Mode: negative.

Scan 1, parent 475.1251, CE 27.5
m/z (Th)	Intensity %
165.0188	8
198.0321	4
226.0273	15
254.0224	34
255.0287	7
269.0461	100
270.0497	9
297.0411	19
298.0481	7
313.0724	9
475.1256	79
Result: Ion C23H23O11-, likely [M-H]- of C23H24O11; structure open. (p = 0.97).
Peaks:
475.1256 C23H23O11- precursor
313.0724 C17H13O6- loss of C6H10O5
297.0411 C16H9O6- loss of C7H14O5
269.0461 C15H9O5-
165.0188 C8H5O4-

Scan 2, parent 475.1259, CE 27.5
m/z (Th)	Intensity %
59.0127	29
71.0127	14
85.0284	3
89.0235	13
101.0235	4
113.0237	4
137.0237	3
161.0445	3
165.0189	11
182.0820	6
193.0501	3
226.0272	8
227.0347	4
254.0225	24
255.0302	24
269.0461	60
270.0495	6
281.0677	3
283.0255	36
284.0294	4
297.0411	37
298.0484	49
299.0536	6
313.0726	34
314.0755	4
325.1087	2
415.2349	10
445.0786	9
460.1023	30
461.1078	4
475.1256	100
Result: Ion C23H23O11-, likely [M-H]- of C23H24O11; structure open. (p = 0.97).
Peaks:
475.1256 C23H23O11- precursor
460.1023 C22H20O11-•
445.0786 C21H17O11- loss of C2H6
325.1087 C19H17O5- loss of C4H6O6
313.0726 C17H13O6- loss of C6H10O5
298.0484 C16H10O6-•
297.0411 C16H9O6- loss of C7H14O5
281.0677 C13H13O7- loss of C10H10O4
269.0461 C15H9O5-
227.0347 C13H7O4-
193.0501 C10H9O4-
165.0189 C8H5O4-
137.0237 C7H5O3-

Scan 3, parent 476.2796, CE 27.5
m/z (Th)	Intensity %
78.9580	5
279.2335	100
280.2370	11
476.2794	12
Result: Lipid: LPE 18:2 (C23H44NO7P, [M-H]-). Double-bond position and branching are not determined.
Peaks:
476.2794 C23H43NO7P- precursor
279.2335 C18H31O2- loss of C5H12NO5P

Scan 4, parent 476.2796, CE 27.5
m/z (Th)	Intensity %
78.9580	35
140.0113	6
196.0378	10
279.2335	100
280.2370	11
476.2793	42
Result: lysophosphatidylethanolamine; LPE 18:2; C23H44NO7P; [M-H]-.
Peaks:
476.2793 C23H43NO7P- precursor
279.2335 C18H31O2- loss of C5H12NO5P
196.0378 C5H11NO5P-
140.0113 C2H7NO4P-

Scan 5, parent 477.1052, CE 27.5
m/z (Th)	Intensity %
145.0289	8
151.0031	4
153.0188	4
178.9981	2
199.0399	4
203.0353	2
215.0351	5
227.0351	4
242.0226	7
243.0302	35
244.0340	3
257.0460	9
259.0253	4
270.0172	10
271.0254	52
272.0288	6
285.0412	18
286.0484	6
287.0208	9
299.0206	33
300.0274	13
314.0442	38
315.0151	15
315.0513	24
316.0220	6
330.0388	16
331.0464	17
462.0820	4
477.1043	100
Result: Formula C22H22O12, ion [M-H]-. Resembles Isorhamnetin-3-O-glucoside (COc1cc(-c2oc3cc(O)cc(O)c3c(=O)c2OC2OC(CO)C(O)C(O)C2O)ccc1O) but not peak for peak; possibly an isomer.
Peaks:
477.1043 C22H21O12- precursor
315.0513 C16H11O7- loss of C6H10O5
314.0442 C16H10O7-•
300.0274 C15H8O7-•
286.0484 C15H10O6-•
285.0412 C15H9O6- loss of C7H12O6
257.0460 C14H9O5-
243.0302 C13H7O5-
227.0351 C13H7O4-
215.0351 C12H7O4-
199.0399 C12H7O3-

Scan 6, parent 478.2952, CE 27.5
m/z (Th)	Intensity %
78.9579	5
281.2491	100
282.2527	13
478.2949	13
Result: lysophosphatidylethanolamine; LPE 18:1; C23H46NO7P; [M-H]-.
Peaks:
478.2949 C23H45NO7P- precursor
281.2491 C18H33O2- loss of C5H12NO5P

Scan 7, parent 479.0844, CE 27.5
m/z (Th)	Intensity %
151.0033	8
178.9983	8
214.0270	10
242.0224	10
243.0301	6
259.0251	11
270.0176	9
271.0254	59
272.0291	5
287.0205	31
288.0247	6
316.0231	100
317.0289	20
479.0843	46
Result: C21H20O13, seen as [M-H]-. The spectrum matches Myricetin-3-O-galactoside, c1(O)c(O)cc(-c2oc3cc(O)cc(O)c3c(=O)c2OC2OC(CO)C(O)C(O)C2O)cc1O (MSI level 2). Isomers are not excluded.
Peaks:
479.0843 C21H19O13- precursor
316.0231 C15H8O8-•
259.0251 C13H7O6-
243.0301 C13H7O5-

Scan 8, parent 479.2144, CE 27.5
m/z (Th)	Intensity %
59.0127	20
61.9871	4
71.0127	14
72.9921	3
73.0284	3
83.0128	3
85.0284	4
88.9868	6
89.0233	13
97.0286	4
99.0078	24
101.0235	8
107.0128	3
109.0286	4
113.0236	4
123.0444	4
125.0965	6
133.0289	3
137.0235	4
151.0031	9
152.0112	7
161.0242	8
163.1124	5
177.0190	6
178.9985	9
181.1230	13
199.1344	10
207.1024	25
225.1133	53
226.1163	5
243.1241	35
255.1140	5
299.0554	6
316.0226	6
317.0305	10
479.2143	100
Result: Ion C21H35O12-, likely [M-H]- of C21H36O12; structure open. (p = 0.95).
Peaks:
479.2143 C21H35O12- precursor
243.1241 C12H19O5-
225.1133 C12H17O4-
207.1024 C12H15O3-
199.1344 C11H19O3-
181.1230 C11H17O2-
177.0190 C9H5O4-
163.1124 C11H15O-
161.0242 C9H5O3-
152.0112 C7H4O4-•
133.0289 C8H5O2-
125.0965 C8H13O-

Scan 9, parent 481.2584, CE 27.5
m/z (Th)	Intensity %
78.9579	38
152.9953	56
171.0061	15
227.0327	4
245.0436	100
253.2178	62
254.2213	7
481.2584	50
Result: lysophosphatidylglycerol; LPG 16:1; C22H43O9P; [M-H]-. Double-bond position and branching are not determined.
Peaks:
481.2584 C22H42O9P- precursor
253.2178 C16H29O2-
245.0436 C6H14O8P-
227.0327 C6H12O7P-
171.0061 C3H8O6P-
152.9953 C3H6O5P-

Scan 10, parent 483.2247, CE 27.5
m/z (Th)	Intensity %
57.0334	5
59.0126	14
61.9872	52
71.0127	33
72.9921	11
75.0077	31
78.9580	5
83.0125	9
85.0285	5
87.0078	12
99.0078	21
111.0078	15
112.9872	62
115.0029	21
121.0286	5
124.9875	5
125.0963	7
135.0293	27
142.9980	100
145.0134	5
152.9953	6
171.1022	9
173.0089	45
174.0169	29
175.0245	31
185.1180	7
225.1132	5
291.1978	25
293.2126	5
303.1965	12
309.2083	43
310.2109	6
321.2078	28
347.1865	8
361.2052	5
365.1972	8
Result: Composition C24H35O10-; not identified further. (p = 0.92).
Peaks:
365.1972 C20H29O6- loss of C4H6O4
347.1865 C20H27O5- loss of C4H8O5
321.2078 C19H29O4- loss of C5H6O6
309.2083 C18H29O4- loss of C6H6O6
303.1965 C19H27O3- loss of C5H8O7
293.2126 C18H29O3- loss of C6H6O7
291.1978 C18H27O3- loss of C6H8O7
225.1132 C12H17O4-
185.1180 C10H17O3-
175.0245 C6H7O6-
174.0169 C6H6O6-•
173.0089 C6H5O6-
171.1022 C9H15O3-
142.9980 C5H3O5-
135.0293 C4H7O5-

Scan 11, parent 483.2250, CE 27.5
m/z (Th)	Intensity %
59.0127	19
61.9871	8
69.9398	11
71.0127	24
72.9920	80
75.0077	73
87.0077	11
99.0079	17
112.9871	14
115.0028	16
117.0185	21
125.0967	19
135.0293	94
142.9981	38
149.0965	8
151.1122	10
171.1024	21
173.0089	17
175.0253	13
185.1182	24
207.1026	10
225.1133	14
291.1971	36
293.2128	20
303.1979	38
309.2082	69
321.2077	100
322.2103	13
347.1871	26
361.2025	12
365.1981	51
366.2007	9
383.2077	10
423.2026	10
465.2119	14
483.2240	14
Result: Composition C24H35O10-; not identified further. (p = 0.92).
Peaks:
483.2240 C24H35O10- precursor
423.2026 C22H31O8- loss of C2H4O2
383.2077 C20H31O7- loss of C4H4O3
365.1981 C20H29O6- loss of C4H6O4
361.2025 C21H29O5- loss of C3H6O5
347.1871 C20H27O5- loss of C4H8O5
321.2077 C19H29O4- loss of C5H6O6
309.2082 C18H29O4- loss of C6H6O6
303.1979 C19H27O3- loss of C5H8O7
293.2128 C18H29O3- loss of C6H6O7
291.1971 C18H27O3- loss of C6H8O7
225.1133 C12H17O4-
207.1026 C12H15O3-
185.1182 C10H17O3-
175.0253 C6H7O6-
173.0089 C6H5O6-
171.1024 C9H15O3-
151.1122 C10H15O-
142.9981 C5H3O5-
135.0293 C4H7O5-
125.0967 C8H13O-

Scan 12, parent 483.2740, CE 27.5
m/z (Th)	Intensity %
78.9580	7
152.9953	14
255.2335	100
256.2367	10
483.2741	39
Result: Lipid: LPG 16:0 (C22H45O9P, [M-H]-).
Peaks:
483.2741 C22H44O9P- precursor
255.2335 C16H31O2-
152.9953 C3H6O5P-

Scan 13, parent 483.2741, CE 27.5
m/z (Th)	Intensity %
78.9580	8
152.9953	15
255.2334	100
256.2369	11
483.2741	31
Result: Lipid: LPG 16:0 (C22H45O9P, [M-H]-). Branching and the place of the chain on the backbone are not determined.
Peaks:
483.2741 C22H44O9P- precursor
255.2334 C16H31O2-
152.9953 C3H6O5P-

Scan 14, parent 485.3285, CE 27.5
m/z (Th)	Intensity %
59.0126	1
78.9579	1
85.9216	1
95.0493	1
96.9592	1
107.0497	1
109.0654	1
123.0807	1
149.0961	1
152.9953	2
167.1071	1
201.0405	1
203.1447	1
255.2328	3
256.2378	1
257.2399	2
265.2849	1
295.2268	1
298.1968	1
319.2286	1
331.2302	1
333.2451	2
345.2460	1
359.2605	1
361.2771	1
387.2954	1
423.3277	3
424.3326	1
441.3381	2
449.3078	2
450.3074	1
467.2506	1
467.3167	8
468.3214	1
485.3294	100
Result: Composition C30H45O5-; not identified further. (p = 0.91).
Peaks:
485.3294 C30H45O5- precursor
467.3167 C30H43O4- loss of H2O
449.3078 C30H41O3- loss of 2 H2O
441.3381 C29H45O3- loss of CO2
423.3277 C29H43O2- loss of CH2O3
359.2605 C23H35O3- loss of C7H10O2
333.2451 C21H33O3- loss of C9H12O2
319.2286 C20H31O3- loss of C10H14O2
255.2328 C16H31O2-
203.1447 C14H19O-
109.0654 C7H9O-
107.0497 C7H7O-

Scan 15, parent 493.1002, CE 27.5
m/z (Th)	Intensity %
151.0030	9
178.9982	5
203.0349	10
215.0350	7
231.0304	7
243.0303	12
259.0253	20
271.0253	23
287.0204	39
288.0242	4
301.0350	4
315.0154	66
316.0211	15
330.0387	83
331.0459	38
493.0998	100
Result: Ion C22H21O13-, likely [M-H]- of C22H22O13; structure open. (p = 0.99).
Possible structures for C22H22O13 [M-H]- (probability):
Laricitrin 3-O-glucoside, COc1cc(-c2oc3cc(O)cc(O)c3c(=O)c2OC2OC(CO)C(O)C(O)C2O)cc(O)c1O, p=0.43
something else, p=0.57
Peaks:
493.0998 C22H21O13- precursor
331.0459 C16H11O8- loss of C6H10O5
330.0387 C16H10O8-•
301.0350 C15H9O7- loss of C7H12O6
259.0253 C13H7O6-
243.0303 C13H7O5-
231.0304 C12H7O5-
215.0350 C12H7O4-
203.0349 C11H7O4-

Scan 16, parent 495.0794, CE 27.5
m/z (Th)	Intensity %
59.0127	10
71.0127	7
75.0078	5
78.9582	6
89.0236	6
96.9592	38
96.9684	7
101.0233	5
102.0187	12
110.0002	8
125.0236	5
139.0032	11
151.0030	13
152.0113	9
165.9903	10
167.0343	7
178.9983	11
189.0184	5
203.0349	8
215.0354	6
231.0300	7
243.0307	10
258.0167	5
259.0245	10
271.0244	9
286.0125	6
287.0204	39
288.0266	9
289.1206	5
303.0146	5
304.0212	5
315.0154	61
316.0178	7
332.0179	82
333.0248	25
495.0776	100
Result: Ion C21H19O14-, likely [M-H]- of C21H20O14; structure open. (p = 0.97).
Peaks:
495.0776 C21H19O14- precursor
333.0248 C15H9O9- loss of C6H10O5
332.0179 C15H8O9-•
259.0245 C13H7O6-
243.0307 C13H7O5-
231.0300 C12H7O5-
215.0354 C12H7O4-
203.0349 C11H7O4-
152.0113 C7H4O4-•
89.0236 C3H5O3-

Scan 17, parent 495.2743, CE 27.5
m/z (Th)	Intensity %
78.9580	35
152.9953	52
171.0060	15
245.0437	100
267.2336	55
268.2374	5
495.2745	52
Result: Lipid: LPG 17:1 (C23H45O9P, [M-H]-). Double-bond position and branching are not determined.
Peaks:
495.2745 C23H44O9P- precursor
267.2336 C17H31O2-
245.0437 C6H14O8P-
171.0060 C3H8O6P-
152.9953 C3H6O5P-

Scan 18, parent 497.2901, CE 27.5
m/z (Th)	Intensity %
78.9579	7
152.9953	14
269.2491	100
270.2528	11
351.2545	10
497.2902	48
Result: [M-H]- of LPG 17:0, C23H47O9P (rule-based lipid annotation).
Peaks:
497.2902 C23H46O9P- precursor
351.2545 C21H35O4- loss of C2H11O5P
269.2491 C17H33O2-
152.9953 C3H6O5P-

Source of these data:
Source given for the study: Macadamia ternifolia
Instrument: Q Exactive
Title: Reference metabolome of Macadamia ternifolia, several tissues, redundant spectra removed
